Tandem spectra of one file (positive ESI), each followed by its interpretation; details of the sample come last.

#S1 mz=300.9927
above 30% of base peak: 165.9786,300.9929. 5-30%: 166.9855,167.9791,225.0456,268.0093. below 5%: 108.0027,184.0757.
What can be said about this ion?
Ion C14H9N2S3+, likely [M+H]+ of C14H8N2S3; structure open. Retention 442 s.
Assigned peaks: 165.9786 C7H4NS2+ (loss of C7H5NS); 166.9855 C7H5NS2+•; 300.9929 C14H9N2S3+ (precursor)
Structure candidates for C14H8N2S3 [M+H]+, most likely first: 2-(1,3-benzothiazol-2-ylsulfanyl)-1,3-benzothiazole, c1ccc2sc(Sc3nc4ccccc4s3)nc2c1: 0.31; 1-isothiocyanato-4-(4-isothiocyanatophenyl)sulfanylbenzene, S=C=Nc1ccc(Sc2ccc(N=C=S)cc2)cc1: 0.06; something else: 0.63

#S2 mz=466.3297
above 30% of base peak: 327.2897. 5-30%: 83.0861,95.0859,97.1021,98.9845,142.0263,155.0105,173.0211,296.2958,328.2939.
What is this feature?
Ion C23H49NO6P+, likely [M+H]+ of C23H48NO6P; structure open. Class: Glycerophospholipids. Retention 436 s.
Assigned peaks: 83.0861 C6H11+; 95.0859 C7H11+; 97.1021 C7H13+; 98.9845 H4O4P+; 142.0263 C2H9NO4P+; 155.0105 C3H8O5P+; 173.0211 C3H10O6P+; 296.2958 C19H38NO+ (loss of C4H11O5P); 327.2897 C20H39O3+ (loss of C3H10NO3P)

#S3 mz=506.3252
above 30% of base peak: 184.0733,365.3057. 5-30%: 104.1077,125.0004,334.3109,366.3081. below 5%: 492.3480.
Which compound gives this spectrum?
The ion is C25H49NO7P+. Class: Glycerophospholipids. Retention 439 s.
Assigned peaks: 104.1077 C5H14NO+; 125.0004 C2H6O4P+; 184.0733 C5H15NO4P+; 334.3109 C22H40NO+ (loss of C3H9O6P); 365.3057 C23H41O3+ (loss of C2H8NO4P)

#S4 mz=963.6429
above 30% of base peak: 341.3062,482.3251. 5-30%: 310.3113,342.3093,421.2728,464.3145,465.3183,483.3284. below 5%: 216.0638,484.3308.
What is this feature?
The ion is C46H97N2O14P2+. Class: Glycerophospholipids. Retention 455 s.
Assigned peaks: 216.0638 C5H15NO6P+; 310.3113 C20H40NO+; 341.3062 C21H41O3+; 464.3145 C23H47NO6P+; 482.3251 C23H49NO7P+

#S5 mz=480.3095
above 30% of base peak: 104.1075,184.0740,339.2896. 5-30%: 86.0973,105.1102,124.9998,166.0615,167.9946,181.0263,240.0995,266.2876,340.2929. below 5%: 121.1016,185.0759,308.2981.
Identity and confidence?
The ion is C23H47NO7P+. Class: Glycerophospholipids. Retention 436 s.
Assigned peaks: 86.0973 C5H12N+; 104.1075 C5H14NO+; 121.1016 C9H13+; 124.9998 C2H6O4P+; 181.0263 C5H10O5P+; 184.0740 C5H15NO4P+; 240.0995 C8H19NO5P+; 339.2896 C21H39O3+ (loss of C2H8NO4P)

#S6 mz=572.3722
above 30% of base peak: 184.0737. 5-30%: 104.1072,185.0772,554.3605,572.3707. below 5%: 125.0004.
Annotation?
Fragments are those of a lysophosphatidylcholine. Mass fits LPC 22:4, C30H54NO7P, as [M+H]+. Double-bond position and branching are not determined. Retention 438 s.
Assigned peaks: 104.1072 C5H14NO+; 125.0004 C2H6O4P+; 184.0737 C5H15NO4P+; 554.3605 C30H53NO6P+ (loss of H2O); 572.3707 C30H55NO7P+ (precursor)

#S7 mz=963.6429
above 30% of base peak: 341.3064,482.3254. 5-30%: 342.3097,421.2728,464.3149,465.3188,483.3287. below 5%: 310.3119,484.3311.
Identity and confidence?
The ion is C46H97N2O14P2+. Class: Glycerophospholipids. Retention 454 s.
Assigned peaks: 310.3119 C20H40NO+; 341.3064 C21H41O3+

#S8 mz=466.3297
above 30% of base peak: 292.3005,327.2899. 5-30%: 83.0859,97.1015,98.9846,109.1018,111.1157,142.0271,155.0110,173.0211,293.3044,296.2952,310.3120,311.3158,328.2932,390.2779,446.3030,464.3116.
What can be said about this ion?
Ion C23H49NO6P+, likely [M+H]+ of C23H48NO6P; structure open. Class: Glycerophospholipids. Retention 437 s.
Assigned peaks: 83.0859 C6H11+; 97.1015 C7H13+; 98.9846 H4O4P+; 109.1018 C8H13+; 142.0271 C2H9NO4P+; 155.0110 C3H8O5P+; 173.0211 C3H10O6P+; 292.3005 C20H38N+ (loss of C3H11O6P); 296.2952 C19H38NO+ (loss of C4H11O5P); 310.3120 C20H40NO+ (loss of C3H9O5P); 327.2899 C20H39O3+ (loss of C3H10NO3P); 390.2779 C20H41NO4P+ (loss of C3H8O2)

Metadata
Source given for the study: food metagenome
Instrument: maXis
Preparation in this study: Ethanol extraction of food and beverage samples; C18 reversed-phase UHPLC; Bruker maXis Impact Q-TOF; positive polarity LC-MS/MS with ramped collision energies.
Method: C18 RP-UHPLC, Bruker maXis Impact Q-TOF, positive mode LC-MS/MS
Material: food and beverage
Extract: ethanol
Title: Global Foodomics dataset 3500
MassIVE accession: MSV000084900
